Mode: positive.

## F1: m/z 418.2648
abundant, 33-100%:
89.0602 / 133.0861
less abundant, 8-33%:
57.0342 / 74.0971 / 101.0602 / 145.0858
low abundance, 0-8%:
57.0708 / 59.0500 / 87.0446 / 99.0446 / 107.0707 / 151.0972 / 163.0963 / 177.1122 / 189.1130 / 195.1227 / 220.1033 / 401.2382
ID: The ion is C17H40NO10+. Likely class: Glycerolipids. It comes off at 2.6 min.
Peaks:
57.0342: C3H5O+
59.0500: C3H7O+
87.0446: C4H7O2+
89.0602: C4H9O2+
101.0602: C5H9O2+
133.0861: C6H13O3+
145.0858: C7H13O3+
177.1122: C8H17O4+

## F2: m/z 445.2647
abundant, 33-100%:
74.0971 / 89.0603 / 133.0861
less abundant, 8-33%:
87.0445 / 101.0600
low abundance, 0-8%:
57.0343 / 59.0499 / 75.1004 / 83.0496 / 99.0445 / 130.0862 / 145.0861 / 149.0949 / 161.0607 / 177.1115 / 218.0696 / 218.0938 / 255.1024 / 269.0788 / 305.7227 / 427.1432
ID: Ion C19H41O11+, likely [M+H]+ of C19H40O11; structure open. Likely class: Glycerolipids. It comes off at 2.9 min.
Peaks:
57.0343: C3H5O+
83.0496: C5H7O+
87.0445: C4H7O2+
89.0603: C4H9O2+
101.0600: C5H9O2+
133.0861: C6H13O3+
145.0861: C7H13O3+

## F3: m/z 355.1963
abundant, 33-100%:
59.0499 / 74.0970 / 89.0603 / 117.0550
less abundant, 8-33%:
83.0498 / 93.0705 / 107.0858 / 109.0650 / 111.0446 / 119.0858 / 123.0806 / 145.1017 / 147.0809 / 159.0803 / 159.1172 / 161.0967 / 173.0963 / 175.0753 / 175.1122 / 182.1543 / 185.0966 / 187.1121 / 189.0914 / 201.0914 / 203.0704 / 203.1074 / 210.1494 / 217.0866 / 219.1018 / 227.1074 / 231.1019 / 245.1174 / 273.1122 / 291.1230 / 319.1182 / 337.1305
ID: Ion C15H31O9+, likely [M+H]+ of C15H30O9; structure open. It comes off at 3.3 min.
Structure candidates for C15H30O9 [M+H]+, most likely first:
COC(=O)COCCOCCOCCOCCOCCOCCO, p=41%
O=C(O)CCOCCOCCOCCOCCOCCOCCO, p=6%
other, p=53%
Peaks:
59.0499: C3H7O+
83.0498: C5H7O+
89.0603: C4H9O2+
93.0705: C7H9+
107.0858: C8H11+
109.0650: C7H9O+
111.0446: C6H7O2+
117.0550: C5H9O3+
119.0858: C9H11+
123.0806: C8H11O+
145.1017: C11H13+
147.0809: C10H11O+
159.0803: C11H11O+ loss of C4H20O8
159.1172: C12H15+ loss of C3H16O9
161.0967: C11H13O+ loss of C4H18O8
173.0963: C12H13O+ loss of C3H18O8
175.0753: C11H11O2+ loss of C4H20O7
175.1122: C12H15O+ loss of C3H16O8
185.0966: C13H13O+ loss of C2H18O8
187.1121: C13H15O+ loss of C2H16O8
189.0914: C12H13O2+ loss of C3H18O7

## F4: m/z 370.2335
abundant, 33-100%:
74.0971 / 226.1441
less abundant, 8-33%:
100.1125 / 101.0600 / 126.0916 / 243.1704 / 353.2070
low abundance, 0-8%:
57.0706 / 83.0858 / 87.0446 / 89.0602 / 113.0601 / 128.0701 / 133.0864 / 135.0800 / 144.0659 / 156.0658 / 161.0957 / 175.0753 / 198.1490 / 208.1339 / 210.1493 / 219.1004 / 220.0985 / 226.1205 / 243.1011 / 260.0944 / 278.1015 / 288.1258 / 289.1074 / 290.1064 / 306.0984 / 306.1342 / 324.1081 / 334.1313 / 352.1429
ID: Ion formula probably C18H32N3O5+. It comes off at 3.0 min.
Peaks:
57.0706: C4H9+
74.0971: C4H12N+
83.0858: C6H11+
100.1125: C6H14N+
101.0600: C5H9O2+
113.0601: C6H9O2+
126.0916: C7H12NO+
144.0659: C6H10NO3+
156.0658: C7H10NO3+
208.1339: C12H18NO2+ loss of C6H14N2O3
210.1493: C12H20NO2+ loss of C6H12N2O3
226.1441: C12H20NO3+ loss of C6H12N2O2
243.1704: C12H23N2O3+ loss of C6H9NO2

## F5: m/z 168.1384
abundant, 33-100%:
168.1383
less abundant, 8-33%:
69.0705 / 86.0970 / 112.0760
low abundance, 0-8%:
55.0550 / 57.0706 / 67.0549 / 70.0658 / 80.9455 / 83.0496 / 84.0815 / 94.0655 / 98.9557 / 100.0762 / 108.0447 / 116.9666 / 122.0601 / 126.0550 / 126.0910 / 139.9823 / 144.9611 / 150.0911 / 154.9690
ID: The ion is C10H18NO+. It comes off at 3.3 min.
Peaks:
55.0550: C4H7+ loss of C6H11NO
57.0706: C4H9+ loss of C6H9NO
69.0705: C5H9+ loss of C5H9NO
70.0658: C4H8N+ loss of C6H10O
83.0496: C5H7O+ loss of C5H11N
84.0815: C5H10N+ loss of C5H8O
86.0970: C5H12N+ loss of C5H6O
100.0762: C5H10NO+ loss of C5H8
112.0760: C6H10NO+ loss of C4H8
168.1383: precursor

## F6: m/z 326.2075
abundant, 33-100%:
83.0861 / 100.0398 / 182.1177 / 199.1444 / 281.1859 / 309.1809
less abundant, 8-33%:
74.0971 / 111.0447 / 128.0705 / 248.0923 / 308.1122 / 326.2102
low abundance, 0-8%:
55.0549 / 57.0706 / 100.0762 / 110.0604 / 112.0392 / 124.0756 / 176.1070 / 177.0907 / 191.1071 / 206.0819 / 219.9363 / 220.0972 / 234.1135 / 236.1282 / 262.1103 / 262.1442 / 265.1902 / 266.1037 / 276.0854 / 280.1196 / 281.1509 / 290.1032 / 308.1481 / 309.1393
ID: The ion is C16H28N3O4+. It comes off at 3.4 min.
Peaks:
55.0549: C4H7+
74.0971: C4H12N+
83.0861: C6H11+
100.0398: C4H6NO2+
100.0762: C5H10NO+
111.0447: C6H7O2+
124.0756: C7H10NO+
128.0705: C6H10NO2+ loss of C10H18N2O2
182.1177: C10H16NO2+ loss of C6H12N2O2
199.1444: C10H19N2O2+ loss of C6H9NO2
234.1135: C13H16NO3+ loss of C3H12N2O
326.2102: precursor

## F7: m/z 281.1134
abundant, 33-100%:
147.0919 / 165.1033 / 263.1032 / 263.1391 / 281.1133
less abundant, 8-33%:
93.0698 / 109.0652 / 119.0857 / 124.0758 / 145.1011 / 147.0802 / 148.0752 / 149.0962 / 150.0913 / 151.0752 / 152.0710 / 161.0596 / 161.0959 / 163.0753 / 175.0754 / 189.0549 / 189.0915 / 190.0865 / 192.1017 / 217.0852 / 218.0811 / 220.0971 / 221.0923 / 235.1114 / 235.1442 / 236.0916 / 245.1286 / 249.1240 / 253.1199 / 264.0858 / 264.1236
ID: The ion is C13H17N2O5+. It comes off at 1.8 min.
Peaks:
93.0698: C7H9+ loss of C6H8N2O5
109.0652: C7H9O+ loss of C6H8N2O4
119.0857: C9H11+ loss of C4H6N2O5
124.0758: C7H10NO+ loss of C6H7NO4
145.1011: C11H13+ loss of C2H4N2O5
147.0802: C10H11O+ loss of C3H6N2O4
147.0919: C9H11N2+ loss of C4H6O5
148.0752: C9H10NO+ loss of C4H7NO4
150.0913: C9H12NO+ loss of C4H5NO4
151.0752: C9H11O2+ loss of C4H6N2O3
152.0710: C8H10NO2+ loss of C5H7NO3
161.0596: C10H9O2+ loss of C3H8N2O3
161.0959: C11H13O+ loss of C2H4N2O4
163.0753: C10H11O2+ loss of C3H6N2O3
165.1033: C9H13N2O+ loss of C4H4O4
175.0754: C11H11O2+ loss of C2H6N2O3
189.0549: C11H9O3+ loss of C2H8N2O2
189.0915: C12H13O2+ loss of CH4N2O3
190.0865: C11H12NO2+ loss of C2H5NO3
192.1017: C11H14NO2+ loss of C2H3NO3
218.0811: C12H12NO3+ loss of CH5NO2
220.0971: C12H14NO3+ loss of CH3NO2
221.0923: C11H13N2O3+ loss of C2H4O2
236.0916: C12H14NO4+ loss of CH3NO
253.1199: C12H17N2O4+ loss of CO
263.1032: C13H15N2O4+ loss of H2O
281.1133: precursor

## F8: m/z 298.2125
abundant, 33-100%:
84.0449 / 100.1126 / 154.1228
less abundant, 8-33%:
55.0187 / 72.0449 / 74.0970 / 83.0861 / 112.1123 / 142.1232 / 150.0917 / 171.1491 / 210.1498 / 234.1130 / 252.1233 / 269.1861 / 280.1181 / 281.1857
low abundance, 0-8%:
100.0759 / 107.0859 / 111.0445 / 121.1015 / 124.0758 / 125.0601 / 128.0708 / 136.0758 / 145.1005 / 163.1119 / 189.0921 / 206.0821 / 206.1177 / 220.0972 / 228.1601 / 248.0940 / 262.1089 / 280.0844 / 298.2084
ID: Ion C15H28N3O3+, likely [M+H]+ of C15H27N3O3; structure open. It comes off at 3.1 min.
Peaks:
55.0187: C3H3O+
72.0449: C3H6NO+
74.0970: C4H12N+
83.0861: C6H11+
84.0449: C4H6NO+
100.0759: C5H10NO+ loss of C10H18N2O2
100.1126: C6H14N+ loss of C9H14N2O3
107.0859: C8H11+ loss of C7H17N3O3
111.0445: C6H7O2+ loss of C9H21N3O
112.1123: C7H14N+ loss of C8H14N2O3
121.1015: C9H13+ loss of C6H15N3O3
124.0758: C7H10NO+ loss of C8H18N2O2
125.0601: C7H9O2+ loss of C8H19N3O
128.0708: C6H10NO2+ loss of C9H18N2O
136.0758: C8H10NO+ loss of C7H18N2O2
142.1232: C8H16NO+ loss of C7H12N2O2
150.0917: C9H12NO+ loss of C6H16N2O2
154.1228: C9H16NO+ loss of C6H12N2O2
163.1119: C11H15O+ loss of C4H13N3O2
171.1491: C9H19N2O+ loss of C6H9NO2
206.1177: C12H16NO2+ loss of C3H12N2O
210.1498: C12H20NO2+ loss of C3H8N2O
228.1601: C12H22NO3+ loss of C3H6N2
269.1861: C14H25N2O3+ loss of CH3N

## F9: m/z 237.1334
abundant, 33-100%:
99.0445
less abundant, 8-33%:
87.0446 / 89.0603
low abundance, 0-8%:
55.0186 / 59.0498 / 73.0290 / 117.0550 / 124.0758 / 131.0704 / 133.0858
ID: Ion C10H21O6+, likely [M+H]+ of C10H20O6; structure open. Likely class: Carboxylic acids and derivatives. It comes off at 2.6 min.
Structure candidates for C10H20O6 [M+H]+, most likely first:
methyl 3-[2-[2-(2-hydroxyethoxy)ethoxy]ethoxy]propanoate, COC(=O)CCOCCOCCOCCO, p=7%
COCCOC(=O)CCOCCOCCO (in silico), p=4%
other, p=89%
Peaks:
55.0186: C3H3O+ loss of C7H18O5
73.0290: C3H5O2+ loss of C7H16O4
87.0446: C4H7O2+ loss of C6H14O4
89.0603: C4H9O2+ loss of C6H12O4
99.0445: C5H7O2+ loss of C5H14O4
117.0550: C5H9O3+ loss of C5H12O3
131.0704: C6H11O3+ loss of C4H10O3

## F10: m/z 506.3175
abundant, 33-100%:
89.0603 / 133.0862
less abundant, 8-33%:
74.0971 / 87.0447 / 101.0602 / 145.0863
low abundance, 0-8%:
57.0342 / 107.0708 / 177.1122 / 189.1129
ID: Ion C21H48NO12+, likely [M+NH4]+ of C21H44O12; structure open. It comes off at 3.1 min.
Structure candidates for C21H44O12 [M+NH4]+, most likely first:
OCCOCCOCCOCCOCCOCC(O)COCCOCCOCCOCCO (in silico), p=6%
OCCOCCOCCOCCOCCOCCOCC(O)COCCOCCOCCO (in silico), p=6%
other, p=88%
Peaks:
57.0342: C3H5O+
87.0447: C4H7O2+
89.0603: C4H9O2+
101.0602: C5H9O2+
133.0862: C6H13O3+
145.0863: C7H13O3+
177.1122: C8H17O4+

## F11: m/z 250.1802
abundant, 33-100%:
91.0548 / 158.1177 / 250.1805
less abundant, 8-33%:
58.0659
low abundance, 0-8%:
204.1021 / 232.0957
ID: Ion C15H24NO2+, likely [M]+ of C15H24NO2; structure open. It comes off at 2.3 min.
Structure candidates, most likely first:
C[N+](C)(CCCCCC(=O)O)Cc1ccccc1 as [M]+ (in silico), p=21%
8-(benzylamino)octanoic acid, O=C(O)CCCCCCCNCc1ccccc1 as [M+H]+, p=3%
other, p=76%
Peaks:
58.0659: C3H8N+ loss of C12H16O2
91.0548: C7H7+ loss of C8H17NO2
158.1177: C8H16NO2+ loss of C7H8
250.1805: precursor

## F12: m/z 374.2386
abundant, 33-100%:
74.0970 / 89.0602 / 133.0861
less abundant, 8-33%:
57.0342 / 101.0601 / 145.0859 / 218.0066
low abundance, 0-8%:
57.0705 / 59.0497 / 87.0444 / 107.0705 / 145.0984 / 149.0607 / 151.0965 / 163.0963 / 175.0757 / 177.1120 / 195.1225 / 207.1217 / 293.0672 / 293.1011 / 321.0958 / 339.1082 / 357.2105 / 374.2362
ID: The ion is C15H36NO9+. Likely class: Glycerolipids. It comes off at 2.3 min.
Peaks:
57.0342: C3H5O+
59.0497: C3H7O+
87.0444: C4H7O2+
89.0602: C4H9O2+
101.0601: C5H9O2+
107.0705: C4H11O3+
133.0861: C6H13O3+
145.0859: C7H13O3+
151.0965: C6H15O4+
177.1120: C8H17O4+ loss of C7H19NO5
195.1225: C8H19O5+ loss of C7H17NO4
374.2362: precursor

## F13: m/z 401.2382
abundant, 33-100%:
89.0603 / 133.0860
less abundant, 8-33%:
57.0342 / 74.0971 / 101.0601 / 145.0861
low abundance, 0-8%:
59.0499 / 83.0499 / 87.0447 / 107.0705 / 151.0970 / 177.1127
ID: Ion C17H37O10+, likely [M+H]+ of C17H36O10; structure open. It comes off at 2.6 min.
Structure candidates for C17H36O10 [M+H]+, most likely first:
OCCOCCOCCOCCOCC(O)COCCOCCOCCO (in silico), p=8%
OCCOCCOCCOCCOCC(CO)OCCOCCOCCO (in silico), p=3%
other, p=89%
Peaks:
57.0342: C3H5O+
59.0499: C3H7O+
87.0447: C4H7O2+
89.0603: C4H9O2+
101.0601: C5H9O2+
133.0860: C6H13O3+
145.0861: C7H13O3+

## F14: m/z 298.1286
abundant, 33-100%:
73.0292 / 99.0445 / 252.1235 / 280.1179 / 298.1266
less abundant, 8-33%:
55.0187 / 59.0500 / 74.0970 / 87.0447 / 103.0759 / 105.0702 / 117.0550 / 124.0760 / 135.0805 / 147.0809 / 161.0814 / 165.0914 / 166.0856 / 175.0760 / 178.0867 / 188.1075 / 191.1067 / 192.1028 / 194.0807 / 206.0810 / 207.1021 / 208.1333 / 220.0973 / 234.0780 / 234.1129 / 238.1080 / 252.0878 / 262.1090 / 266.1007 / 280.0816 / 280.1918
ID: The ion is C14H20NO6+. It comes off at 2.3 min.
Peaks:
55.0187: C3H3O+
59.0500: C3H7O+
73.0292: C3H5O2+
74.0970: C4H12N+
87.0447: C4H7O2+
99.0445: C5H7O2+ loss of C9H13NO4
103.0759: C5H11O2+ loss of C9H9NO4
105.0702: C8H9+ loss of C6H11NO6
117.0550: C5H9O3+ loss of C9H11NO3
124.0760: C7H10NO+ loss of C7H10O5
135.0805: C9H11O+ loss of C5H9NO5
147.0809: C10H11O+ loss of C4H9NO5
161.0814: C7H13O4+ loss of C7H7NO2
165.0914: C10H13O2+ loss of C4H7NO4
175.0760: C11H11O2+ loss of C3H9NO4
178.0867: C10H12NO2+ loss of C4H8O4
188.1075: C12H14NO+ loss of C2H6O5
191.1067: C12H15O2+ loss of C2H5NO4
192.1028: C11H14NO2+ loss of C3H6O4
206.0810: C11H12NO3+ loss of C3H8O3
207.1021: C12H15O3+ loss of C2H5NO3
208.1333: C12H18NO2+ loss of C2H2O4
220.0973: C12H14NO3+ loss of C2H6O3
234.1129: C13H16NO3+ loss of CH2O2 + H2O
238.1080: C12H16NO4+ loss of C2H4O2
252.0878: C12H14NO5+ loss of C2H6O
252.1235: C13H18NO4+ loss of CH2O2
262.1090: C14H16NO4+ loss of 2 H2O
298.1266: precursor

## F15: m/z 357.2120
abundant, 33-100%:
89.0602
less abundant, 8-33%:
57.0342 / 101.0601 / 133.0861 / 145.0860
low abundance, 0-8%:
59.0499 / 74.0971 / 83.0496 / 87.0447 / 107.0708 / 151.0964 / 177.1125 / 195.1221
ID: Ion C15H33O9+, likely [M+H]+ of C15H32O9; structure open. Likely class: Glycerolipids. It comes off at 2.3 min.
Structure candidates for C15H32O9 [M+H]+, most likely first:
1,3-bis[2-[2-(2-hydroxyethoxy)ethoxy]ethoxy]propan-2-ol, OCCOCCOCCOCC(O)COCCOCCOCCO, p=16%
other, p=84%
Peaks:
57.0342: C3H5O+
59.0499: C3H7O+
87.0447: C4H7O2+
89.0602: C4H9O2+
101.0601: C5H9O2+
133.0861: C6H13O3+
145.0860: C7H13O3+
151.0964: C6H15O4+

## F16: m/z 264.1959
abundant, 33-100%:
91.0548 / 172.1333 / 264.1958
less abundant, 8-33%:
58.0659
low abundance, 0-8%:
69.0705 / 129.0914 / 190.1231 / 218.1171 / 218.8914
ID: The ion is C16H26NO2+. It comes off at 3.3 min.
Peaks:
58.0659: C3H8N+
69.0705: C5H9+ loss of C11H17NO2
91.0548: C7H7+ loss of C9H19NO2
172.1333: C9H18NO2+ loss of C7H8
264.1958: precursor

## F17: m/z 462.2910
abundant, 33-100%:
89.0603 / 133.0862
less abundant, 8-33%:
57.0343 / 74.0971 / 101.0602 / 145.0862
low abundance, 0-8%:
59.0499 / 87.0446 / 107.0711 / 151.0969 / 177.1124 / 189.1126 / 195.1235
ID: Ion C19H44NO11+, likely [M+NH4]+ of C19H40O11; structure open. Likely class: Glycerolipids. It comes off at 2.9 min.
Structure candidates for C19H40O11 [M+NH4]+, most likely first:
OCCOCCOCCOCCOCC(O)COCCOCCOCCOCCO (in silico), p=6%
OCCOCCOCCOCCOCCOCC(O)COCCOCCOCCO (in silico), p=5%
other, p=89%
Peaks:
57.0343: C3H5O+
87.0446: C4H7O2+
89.0603: C4H9O2+
101.0602: C5H9O2+
133.0862: C6H13O3+
145.0862: C7H13O3+
177.1124: C8H17O4+

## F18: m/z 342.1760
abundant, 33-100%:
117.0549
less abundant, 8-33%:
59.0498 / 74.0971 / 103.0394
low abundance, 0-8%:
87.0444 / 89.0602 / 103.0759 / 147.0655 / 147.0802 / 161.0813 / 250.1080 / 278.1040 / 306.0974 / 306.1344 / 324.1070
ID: The ion is C13H28NO9+. Likely class: Carboxylic acids and derivatives. It comes off at 3.1 min.
Peaks:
59.0498: C3H7O+
103.0394: C4H7O3+
103.0759: C5H11O2+
117.0549: C5H9O3+
161.0813: C7H13O4+ loss of C6H15NO5

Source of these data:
Source given for the study: environmental samples
MS platform: Q Exactive HF
Study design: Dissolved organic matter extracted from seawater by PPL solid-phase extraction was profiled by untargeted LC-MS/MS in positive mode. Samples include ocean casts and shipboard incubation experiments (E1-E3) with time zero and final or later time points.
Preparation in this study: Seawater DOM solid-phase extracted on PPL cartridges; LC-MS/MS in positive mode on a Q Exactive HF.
Run details: material: seawater dissolved organic matter; extract: PPL solid-phase extraction; method: LC-MS/MS positive mode, Q Exactive HF; setting: incubation experiment E3
Title: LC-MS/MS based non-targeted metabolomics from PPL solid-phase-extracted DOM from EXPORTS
